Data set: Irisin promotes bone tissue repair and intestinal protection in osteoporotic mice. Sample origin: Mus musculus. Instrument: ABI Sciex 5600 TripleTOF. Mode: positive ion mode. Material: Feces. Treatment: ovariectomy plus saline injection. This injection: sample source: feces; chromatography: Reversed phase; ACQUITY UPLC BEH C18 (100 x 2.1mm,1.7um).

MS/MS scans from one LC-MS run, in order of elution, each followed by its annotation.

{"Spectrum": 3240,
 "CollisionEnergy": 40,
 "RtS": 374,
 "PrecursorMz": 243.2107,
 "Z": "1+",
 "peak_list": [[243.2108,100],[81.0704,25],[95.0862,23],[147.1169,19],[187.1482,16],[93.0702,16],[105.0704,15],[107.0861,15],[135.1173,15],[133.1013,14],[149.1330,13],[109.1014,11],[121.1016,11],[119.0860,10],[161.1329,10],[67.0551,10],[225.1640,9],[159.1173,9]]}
Composition C18H27+; not identified further.
Peak assignments: 67.0551 C5H7+; 81.0704 C6H9+; 93.0702 C7H9+; 95.0862 C7H11+; 105.0704 C8H9+; 107.0861 C8H11+; 109.1014 C8H13+; 119.0860 C9H11+; 121.1016 C9H13+; 133.1013 C10H13+; 135.1173 C10H15+; 147.1169 C11H15+ (C7H12 lost); 149.1330 C11H17+ (C7H10 lost); 159.1173 C12H15+ (C6H12 lost); 161.1329 C12H17+ (C6H10 lost); 187.1482 C14H19+ (C4H8 lost); 243.2108 precursor

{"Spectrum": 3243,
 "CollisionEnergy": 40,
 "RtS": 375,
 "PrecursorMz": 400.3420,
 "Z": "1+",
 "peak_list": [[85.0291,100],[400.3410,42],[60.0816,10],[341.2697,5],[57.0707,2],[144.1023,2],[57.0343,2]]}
Composition C23H46NO4+; not identified further.
Peak assignments: 60.0816 C3H10N+; 85.0291 C4H5O2+; 341.2697 C20H37O4+ (C3H9N lost); 400.3410 precursor

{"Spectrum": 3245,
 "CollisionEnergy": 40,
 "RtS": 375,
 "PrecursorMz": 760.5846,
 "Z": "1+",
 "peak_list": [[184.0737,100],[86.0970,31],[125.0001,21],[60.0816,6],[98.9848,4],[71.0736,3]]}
phosphatidylcholine; PC 34:1; C42H82NO8P; [M+H]+.
Peak assignments: 60.0816 C3H10N+; 86.0970 C5H12N+; 125.0001 C2H6O4P+; 184.0737 C5H15NO4P+

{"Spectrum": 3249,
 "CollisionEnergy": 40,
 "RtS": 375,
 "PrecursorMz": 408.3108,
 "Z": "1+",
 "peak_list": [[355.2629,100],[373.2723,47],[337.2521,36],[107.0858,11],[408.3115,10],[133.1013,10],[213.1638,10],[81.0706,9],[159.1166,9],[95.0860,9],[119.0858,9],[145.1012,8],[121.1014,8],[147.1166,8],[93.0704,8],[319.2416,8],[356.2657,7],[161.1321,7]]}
Composition C24H42NO4+; not identified further.
Possible structures for C24H38O4 [M+NH4]+ (probability): Apocholic acid, CC(CCC(=O)O)C1CCC2=C3CCC4CC(O)CCC4(C)C3CC(O)C21C, p=0.37; 7alpha-hydroxy-3-oxo-5beta-cholan-24-oate, CC(CCC(=O)O)C1CCC2C3C(O)CC4CC(=O)CCC4(C)C3CCC12C, p=0.07; something else, p=0.56
Peak assignments: 81.0706 C6H9+; 93.0704 C7H9+; 95.0860 C7H11+; 107.0858 C8H11+; 119.0858 C9H11+; 121.1014 C9H13+; 133.1013 C10H13+; 145.1012 C11H13+; 147.1166 C11H15+; 159.1166 C12H15+; 161.1321 C12H17+; 213.1638 C16H21+; 355.2629 C24H35O2+ (2 H2O + NH3 lost); 408.3115 precursor

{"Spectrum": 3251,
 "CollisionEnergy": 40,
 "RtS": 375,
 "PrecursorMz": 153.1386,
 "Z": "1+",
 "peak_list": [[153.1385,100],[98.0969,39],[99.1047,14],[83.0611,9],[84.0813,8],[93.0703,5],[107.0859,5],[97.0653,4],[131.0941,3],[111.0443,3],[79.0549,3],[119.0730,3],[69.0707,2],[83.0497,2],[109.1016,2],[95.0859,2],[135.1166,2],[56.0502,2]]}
Composition C9H17N2+; not identified further.
Peak assignments: 56.0502 C3H6N+ (C6H11N lost); 69.0707 C5H9+ (C4H8N2 lost); 79.0549 C6H7+ (C3H10N2 lost); 83.0611 C4H7N2+ (C5H10 lost); 84.0813 C5H10N+ (C4H7N lost); 93.0703 C7H9+ (C2H8N2 lost); 95.0859 C7H11+ (C2H6N2 lost); 98.0969 C6H12N+ (C3H5N lost); 107.0859 C8H11+ (CH6N2 lost); 109.1016 C8H13+ (CH4N2 lost); 153.1385 precursor

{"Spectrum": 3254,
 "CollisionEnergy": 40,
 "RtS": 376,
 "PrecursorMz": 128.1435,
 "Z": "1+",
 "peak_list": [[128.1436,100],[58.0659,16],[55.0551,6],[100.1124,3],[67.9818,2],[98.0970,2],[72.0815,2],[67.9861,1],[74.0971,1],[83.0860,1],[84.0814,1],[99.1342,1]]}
Composition C8H18N+; not identified further.
Peak assignments: 55.0551 C4H7+ (C4H11N lost); 58.0659 C3H8N+ (C5H10 lost); 72.0815 C4H10N+ (C4H8 lost); 74.0971 C4H12N+ (C4H6 lost); 83.0860 C6H11+ (C2H7N lost); 84.0814 C5H10N+ (C3H8 lost); 98.0970 C6H12N+ (C2H6 lost); 100.1124 C6H14N+ (C2H4 lost); 128.1436 precursor

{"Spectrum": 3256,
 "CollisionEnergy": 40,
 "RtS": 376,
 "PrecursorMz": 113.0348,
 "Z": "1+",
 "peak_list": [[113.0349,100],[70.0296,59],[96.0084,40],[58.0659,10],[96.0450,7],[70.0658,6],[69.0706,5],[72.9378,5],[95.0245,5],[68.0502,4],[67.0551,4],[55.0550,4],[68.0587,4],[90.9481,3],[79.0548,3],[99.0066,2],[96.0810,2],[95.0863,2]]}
Ion C4H5N2O2+, likely [M+H]+ of C4H4N2O2; structure open.
Possible structures for C4H4N2O2 [M+H]+ (probability): Uracil, O=c1cc[nH]c(=O)[nH]1, p=0.34; something else, p=0.66
Peak assignments: 70.0296 C3H4NO+ (HNCO lost); 95.0245 C4H3N2O+ (H2O lost); 96.0084 C4H2NO2+ (NH3 lost); 113.0349 precursor

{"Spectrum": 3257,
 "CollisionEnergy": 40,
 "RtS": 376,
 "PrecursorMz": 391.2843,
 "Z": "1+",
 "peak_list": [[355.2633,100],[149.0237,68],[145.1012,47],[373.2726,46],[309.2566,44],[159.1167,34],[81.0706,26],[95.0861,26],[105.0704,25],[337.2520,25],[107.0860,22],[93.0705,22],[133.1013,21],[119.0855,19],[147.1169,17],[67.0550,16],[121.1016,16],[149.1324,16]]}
Composition C24H39O4+; not identified further. Class: Steroids and steroid derivatives.
Peak assignments: 67.0550 C5H7+; 81.0706 C6H9+; 93.0705 C7H9+; 95.0861 C7H11+; 105.0704 C8H9+; 107.0860 C8H11+; 119.0855 C9H11+; 121.1016 C9H13+; 133.1013 C10H13+; 145.1012 C11H13+; 147.1169 C11H15+; 149.0237 C8H5O3+; 149.1324 C11H17+; 159.1167 C12H15+; 355.2633 C24H35O2+ (2 H2O lost)

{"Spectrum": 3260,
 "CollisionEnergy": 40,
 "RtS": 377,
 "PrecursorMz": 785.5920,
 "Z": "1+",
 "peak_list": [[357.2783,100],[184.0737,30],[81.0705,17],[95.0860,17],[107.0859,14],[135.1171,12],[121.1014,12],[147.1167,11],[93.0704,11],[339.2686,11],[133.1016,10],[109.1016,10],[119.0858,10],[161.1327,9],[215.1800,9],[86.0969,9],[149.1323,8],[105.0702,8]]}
Putatively Deoxycholic acid (C24H40O4, [2M+H]+): C12CCC(C(C)CCC(=O)O)C1(C)C(O)CC1C2CCC2CC(O)CCC21C The isomer ChenoDeoxyCholic acid (CC(CCC(=O)O)C1CCC2C3C(O)CC4CC(O)CCC4(C)C3CCC12C) fits about as well.
Peak assignments: 81.0705 C6H9+; 93.0704 C7H9+; 95.0860 C7H11+; 105.0702 C8H9+; 107.0859 C8H11+; 109.1016 C8H13+; 119.0858 C9H11+; 121.1014 C9H13+; 133.1016 C10H13+; 135.1171 C10H15+; 147.1167 C11H15+; 149.1323 C11H17+; 161.1327 C12H17+; 215.1800 C16H23+; 339.2686 C24H35O+

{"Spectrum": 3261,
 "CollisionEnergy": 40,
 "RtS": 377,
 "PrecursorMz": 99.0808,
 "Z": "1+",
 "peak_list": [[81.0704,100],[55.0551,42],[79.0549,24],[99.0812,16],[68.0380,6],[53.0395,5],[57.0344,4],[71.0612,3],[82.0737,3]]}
Ion C6H11O+, likely [M+H]+ of C6H10O; structure open.
Possible structures for C6H10O [M+H]+ (probability): Cyclohexanone, O=C1CCCCC1, p=0.18; 3-methylcyclopentanone, CC1CCC(=O)C1, p=0.08; 4-hexen-3-one, CC=CC(=O)CC, p=0.07; something else, p=0.67
Peak assignments: 53.0395 C4H5+ (C2H6O lost); 55.0551 C4H7+ (C2H4O lost); 57.0344 C3H5O+ (C3H6 lost); 81.0704 C6H9+ (H2O lost); 99.0812 precursor

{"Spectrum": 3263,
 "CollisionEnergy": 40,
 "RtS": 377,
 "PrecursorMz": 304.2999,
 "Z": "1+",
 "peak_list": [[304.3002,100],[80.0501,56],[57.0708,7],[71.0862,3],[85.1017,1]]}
Cetylpyridinium, CCCCCCCCCCCCCCCC[n+]1ccccc1 or a close isomer (C21H38N, [M]+). Class: Pyridines and derivatives.
Possible structures for C21H38N [M]+ (probability): Cetylpyridinium, CCCCCCCCCCCCCCCC[n+]1ccccc1, p=0.98; something else, p=0.02
Peak assignments: 57.0708 C4H9+; 71.0862 C5H11+; 80.0501 C5H6N+; 304.3002 precursor

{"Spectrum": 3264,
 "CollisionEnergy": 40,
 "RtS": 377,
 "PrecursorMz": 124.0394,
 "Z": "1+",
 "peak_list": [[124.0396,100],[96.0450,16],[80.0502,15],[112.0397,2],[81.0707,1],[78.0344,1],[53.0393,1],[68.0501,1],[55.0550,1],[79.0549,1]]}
Neutral formula C6H5NO2 ([M+H]+); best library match nicotinic acid, SMILES O=C(O)c1cccnc1. Could also be Isonicotinic acid (O=C(O)c1ccncc1).
Peak assignments: 53.0393 C4H5+ (C2HNO2 lost); 68.0501 C4H6N+ (C2O2 lost); 78.0344 C5H4N+ (CH2O2 lost); 80.0502 C5H6N+ (CO2 lost); 96.0450 C5H6NO+ (CO lost); 124.0396 precursor

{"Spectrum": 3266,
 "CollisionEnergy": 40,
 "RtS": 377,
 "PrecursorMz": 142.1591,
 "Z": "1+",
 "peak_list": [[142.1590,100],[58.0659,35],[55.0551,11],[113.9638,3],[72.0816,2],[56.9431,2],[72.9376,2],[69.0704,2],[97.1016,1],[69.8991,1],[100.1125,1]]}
Composition C9H20N+; not identified further.
Peak assignments: 55.0551 C4H7+ (C5H13N lost); 58.0659 C3H8N+ (C6H12 lost); 69.0704 C5H9+ (C4H11N lost); 72.0816 C4H10N+ (C5H10 lost); 142.1590 precursor

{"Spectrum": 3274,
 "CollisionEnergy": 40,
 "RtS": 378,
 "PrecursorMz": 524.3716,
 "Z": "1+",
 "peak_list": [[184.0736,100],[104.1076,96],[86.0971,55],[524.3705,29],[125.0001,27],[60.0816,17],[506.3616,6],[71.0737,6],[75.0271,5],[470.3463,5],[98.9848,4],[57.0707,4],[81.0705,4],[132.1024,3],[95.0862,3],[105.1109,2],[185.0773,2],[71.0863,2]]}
Fragments are those of a lysophosphatidylcholine. Mass fits LPC 18:0, C26H54NO7P, as [M+H]+.
Peak assignments: 60.0816 C3H10N+; 86.0971 C5H12N+; 104.1076 C5H14NO+; 125.0001 C2H6O4P+; 184.0736 C5H15NO4P+; 506.3616 C26H53NO6P+ (H2O lost); 524.3705 precursor

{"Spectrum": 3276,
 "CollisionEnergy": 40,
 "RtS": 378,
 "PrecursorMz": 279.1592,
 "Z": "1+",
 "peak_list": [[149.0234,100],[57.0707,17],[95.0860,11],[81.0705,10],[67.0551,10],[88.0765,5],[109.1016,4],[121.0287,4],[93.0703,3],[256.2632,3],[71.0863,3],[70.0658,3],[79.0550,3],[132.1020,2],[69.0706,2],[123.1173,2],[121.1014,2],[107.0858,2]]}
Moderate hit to Dibutyl phthalate, CCCCOC(=O)c1ccccc1C(=O)OCCCC; C16H22O4 as [M+H]+. The formula is firmer than the structure.
Peak assignments: 57.0707 C4H9+; 67.0551 C5H7+; 69.0706 C5H9+; 79.0550 C6H7+; 81.0705 C6H9+; 95.0860 C7H11+; 109.1016 C8H13+; 121.0287 C7H5O2+; 121.1014 C9H13+; 123.1173 C9H15+; 149.0234 C8H5O3+

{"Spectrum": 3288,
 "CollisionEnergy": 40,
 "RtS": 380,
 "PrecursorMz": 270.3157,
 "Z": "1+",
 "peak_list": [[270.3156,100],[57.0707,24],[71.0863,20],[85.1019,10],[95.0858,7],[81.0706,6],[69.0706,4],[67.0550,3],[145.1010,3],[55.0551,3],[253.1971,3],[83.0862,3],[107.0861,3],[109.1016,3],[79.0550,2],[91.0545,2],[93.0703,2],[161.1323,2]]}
Composition C18H40N+; not identified further.
Peak assignments: 55.0551 C4H7+; 57.0707 C4H9+; 69.0706 C5H9+; 71.0863 C5H11+; 83.0862 C6H11+; 85.1019 C6H13+; 270.3156 precursor

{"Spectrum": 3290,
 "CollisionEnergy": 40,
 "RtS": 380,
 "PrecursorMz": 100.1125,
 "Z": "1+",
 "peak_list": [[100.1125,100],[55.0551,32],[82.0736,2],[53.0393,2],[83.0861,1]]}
Composition C6H14N+; not identified further.
Peak assignments: 53.0393 C4H5+ (C2H9N lost); 55.0551 C4H7+ (C2H7N lost); 83.0861 C6H11+ (NH3 lost); 100.1125 precursor

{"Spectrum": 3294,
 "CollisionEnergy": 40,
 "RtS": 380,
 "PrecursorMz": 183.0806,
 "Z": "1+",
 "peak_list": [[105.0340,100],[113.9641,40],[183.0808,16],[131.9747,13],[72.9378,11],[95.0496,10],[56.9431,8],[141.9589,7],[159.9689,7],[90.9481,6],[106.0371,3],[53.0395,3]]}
[M+H]+ of C13H10O: Benzophenone, O=C(c1ccccc1)c1ccccc1.
Possible structures for C13H10O [M+H]+ (probability): Benzophenone, O=C(c1ccccc1)c1ccccc1, p=0.95; something else, p=0.05
Peak assignments: 95.0496 C6H7O+ (C7H4 lost); 105.0340 C7H5O+ benzoyl; 183.0808 precursor

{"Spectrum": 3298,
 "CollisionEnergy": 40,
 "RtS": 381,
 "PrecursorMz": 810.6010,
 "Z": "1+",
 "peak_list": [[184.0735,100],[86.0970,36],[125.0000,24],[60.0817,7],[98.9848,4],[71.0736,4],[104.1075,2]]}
Level 3: PC 38:4 | C46H84NO8P | [M+H]+.
Peak assignments: 60.0817 C3H10N+; 86.0970 C5H12N+; 98.9848 H4O4P+; 125.0000 C2H6O4P+; 184.0735 C5H15NO4P+

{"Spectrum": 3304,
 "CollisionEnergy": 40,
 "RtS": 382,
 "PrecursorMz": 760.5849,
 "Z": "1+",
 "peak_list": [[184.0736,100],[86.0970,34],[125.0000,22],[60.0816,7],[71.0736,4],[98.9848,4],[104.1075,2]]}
Fragments are those of a phosphatidylcholine. Mass fits PC 34:1, C42H82NO8P, as [M+H]+.
Peak assignments: 60.0816 C3H10N+; 86.0970 C5H12N+; 125.0000 C2H6O4P+; 184.0736 C5H15NO4P+

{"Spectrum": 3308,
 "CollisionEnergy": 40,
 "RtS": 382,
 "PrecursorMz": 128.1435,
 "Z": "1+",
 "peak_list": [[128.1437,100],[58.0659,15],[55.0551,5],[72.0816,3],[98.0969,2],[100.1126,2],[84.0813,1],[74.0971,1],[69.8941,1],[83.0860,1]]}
Composition C8H18N+; not identified further.
Peak assignments: 55.0551 C4H7+ (C4H11N lost); 58.0659 C3H8N+ (C5H10 lost); 72.0816 C4H10N+ (C4H8 lost); 74.0971 C4H12N+ (C4H6 lost); 83.0860 C6H11+ (C2H7N lost); 84.0813 C5H10N+ (C3H8 lost); 98.0969 C6H12N+ (C2H6 lost); 100.1126 C6H14N+ (C2H4 lost); 128.1437 precursor

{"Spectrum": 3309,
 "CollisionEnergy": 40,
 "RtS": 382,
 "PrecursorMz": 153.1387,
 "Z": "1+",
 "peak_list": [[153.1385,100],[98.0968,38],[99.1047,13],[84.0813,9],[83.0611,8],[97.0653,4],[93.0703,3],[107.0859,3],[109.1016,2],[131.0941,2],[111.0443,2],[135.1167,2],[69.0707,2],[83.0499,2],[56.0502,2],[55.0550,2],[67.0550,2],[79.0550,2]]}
Composition C9H17N2+; not identified further.
Peak assignments: 55.0550 C4H7+ (C5H10N2 lost); 56.0502 C3H6N+ (C6H11N lost); 67.0550 C5H7+ (C4H10N2 lost); 69.0707 C5H9+ (C4H8N2 lost); 79.0550 C6H7+ (C3H10N2 lost); 83.0611 C4H7N2+ (C5H10 lost); 84.0813 C5H10N+ (C4H7N lost); 93.0703 C7H9+ (C2H8N2 lost); 98.0968 C6H12N+ (C3H5N lost); 107.0859 C8H11+ (CH6N2 lost); 109.1016 C8H13+ (CH4N2 lost); 153.1385 precursor

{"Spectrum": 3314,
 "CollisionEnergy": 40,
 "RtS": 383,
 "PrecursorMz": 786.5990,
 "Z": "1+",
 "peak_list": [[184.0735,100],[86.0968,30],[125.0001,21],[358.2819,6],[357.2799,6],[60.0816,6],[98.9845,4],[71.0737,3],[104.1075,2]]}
Level 3: PC 36:2 | C44H84NO8P | [M+H]+.
Peak assignments: 60.0816 C3H10N+; 86.0968 C5H12N+; 125.0001 C2H6O4P+; 184.0735 C5H15NO4P+; 357.2799 C24H37O2+

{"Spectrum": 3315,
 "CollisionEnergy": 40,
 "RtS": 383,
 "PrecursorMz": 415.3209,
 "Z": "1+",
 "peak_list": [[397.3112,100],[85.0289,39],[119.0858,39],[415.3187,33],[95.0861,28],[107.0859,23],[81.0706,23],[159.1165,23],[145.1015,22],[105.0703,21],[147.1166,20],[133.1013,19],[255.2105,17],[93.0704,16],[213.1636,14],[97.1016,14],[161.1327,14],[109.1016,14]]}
Composition C27H43O3+; not identified further.
Peak assignments: 81.0706 C6H9+; 85.0289 C4H5O2+; 93.0704 C7H9+; 95.0861 C7H11+; 97.1016 C7H13+; 105.0703 C8H9+; 107.0859 C8H11+; 109.1016 C8H13+; 119.0858 C9H11+; 133.1013 C10H13+; 145.1015 C11H13+; 147.1166 C11H15+; 159.1165 C12H15+; 161.1327 C12H17+; 397.3112 C27H41O2+ (H2O lost); 415.3187 precursor

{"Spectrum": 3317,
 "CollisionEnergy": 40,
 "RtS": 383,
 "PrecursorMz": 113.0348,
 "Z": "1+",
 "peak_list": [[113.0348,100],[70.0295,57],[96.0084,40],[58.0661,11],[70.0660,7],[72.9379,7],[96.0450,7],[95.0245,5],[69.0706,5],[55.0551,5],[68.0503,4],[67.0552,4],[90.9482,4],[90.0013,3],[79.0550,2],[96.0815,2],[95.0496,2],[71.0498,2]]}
Ion C4H5N2O2+, likely [M+H]+ of C4H4N2O2; structure open. Class: Diazines.
Possible structures for C4H4N2O2 [M+H]+ (probability): Uracil, O=c1cc[nH]c(=O)[nH]1, p=0.34; something else, p=0.66
Peak assignments: 70.0295 C3H4NO+ (HNCO lost); 95.0245 C4H3N2O+ (H2O lost); 96.0084 C4H2NO2+ (NH3 lost); 113.0348 precursor

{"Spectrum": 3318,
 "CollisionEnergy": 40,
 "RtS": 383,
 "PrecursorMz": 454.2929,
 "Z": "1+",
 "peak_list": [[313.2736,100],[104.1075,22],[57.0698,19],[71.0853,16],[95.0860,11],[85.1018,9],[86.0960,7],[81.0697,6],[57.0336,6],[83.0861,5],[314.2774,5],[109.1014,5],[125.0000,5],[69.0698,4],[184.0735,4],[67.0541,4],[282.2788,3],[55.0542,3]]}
LPE 16:0, C21H44NO7P, [M+H]+; lysophosphatidylethanolamine by its class-specific fragments. The spectrum gives chain length, not branching or attachment site.
Peak assignments: 57.0336 C3H5O+; 57.0698 C4H9+; 69.0698 C5H9+; 71.0853 C5H11+; 81.0697 C6H9+; 83.0861 C6H11+; 85.1018 C6H13+; 95.0860 C7H11+; 109.1014 C8H13+; 313.2736 C19H37O3+

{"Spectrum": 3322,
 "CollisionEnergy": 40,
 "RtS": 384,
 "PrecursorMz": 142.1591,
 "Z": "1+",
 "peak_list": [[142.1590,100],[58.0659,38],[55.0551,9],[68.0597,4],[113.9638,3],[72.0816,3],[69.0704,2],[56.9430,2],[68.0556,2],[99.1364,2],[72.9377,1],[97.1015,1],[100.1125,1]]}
Composition C9H20N+; not identified further.
Peak assignments: 55.0551 C4H7+ (C5H13N lost); 58.0659 C3H8N+ (C6H12 lost); 69.0704 C5H9+ (C4H11N lost); 72.0816 C4H10N+ (C5H10 lost); 142.1590 precursor

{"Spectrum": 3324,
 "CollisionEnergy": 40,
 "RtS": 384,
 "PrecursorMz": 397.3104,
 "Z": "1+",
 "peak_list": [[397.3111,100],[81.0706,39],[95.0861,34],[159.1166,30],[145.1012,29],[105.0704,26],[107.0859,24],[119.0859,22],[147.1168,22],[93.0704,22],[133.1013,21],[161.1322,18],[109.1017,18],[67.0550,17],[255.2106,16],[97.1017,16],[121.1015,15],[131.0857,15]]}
Composition C27H41O2+; not identified further.
Possible structures (probability): 3beta,7alpha-Dihydroxy-5-cholestenoate, CC(CCCC(C)C1CCC2C3C(O)C=C4CC(O)CCC4(C)C3CCC12C)C(=O)O as [M+H-2H2O]+, p=0.22; CC(CCCC(C)C1CCC2C3C=CC4=CC(O)CCC4(C)C3CCC12C)C(=O)O as [M+H-H2O]+, p=0.04; 3beta,4beta-dihydroxycholest-5-en-26-oate, CC(CCCC(C)C1CCC2C3CC=C4C(O)C(O)CCC4(C)C3CCC12C)C(=O)O as [M+H-2H2O]+, p=0.04; something else, p=0.70
Peak assignments: 67.0550 C5H7+; 81.0706 C6H9+; 93.0704 C7H9+; 95.0861 C7H11+; 97.1017 C7H13+; 105.0704 C8H9+; 107.0859 C8H11+; 109.1017 C8H13+; 119.0859 C9H11+; 121.1015 C9H13+; 131.0857 C10H11+; 133.1013 C10H13+; 145.1012 C11H13+; 147.1168 C11H15+; 159.1166 C12H15+; 161.1322 C12H17+; 255.2106 C19H27+; 397.3111 precursor

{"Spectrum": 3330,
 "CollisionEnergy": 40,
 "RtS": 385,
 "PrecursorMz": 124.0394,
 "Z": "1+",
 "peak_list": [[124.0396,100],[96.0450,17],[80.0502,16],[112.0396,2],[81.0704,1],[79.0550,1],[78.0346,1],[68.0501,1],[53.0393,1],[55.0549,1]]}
Level 2: nicotinic acid | C6H5NO2 | [M+H]+ | O=C(O)c1cccnc1 The isomer Isonicotinic acid (O=C(O)c1ccncc1) fits about as well.
Peak assignments: 53.0393 C4H5+ (C2HNO2 lost); 68.0501 C4H6N+ (C2O2 lost); 78.0346 C5H4N+ (CH2O2 lost); 80.0502 C5H6N+ (CO2 lost); 96.0450 C5H6NO+ (CO lost); 124.0396 precursor
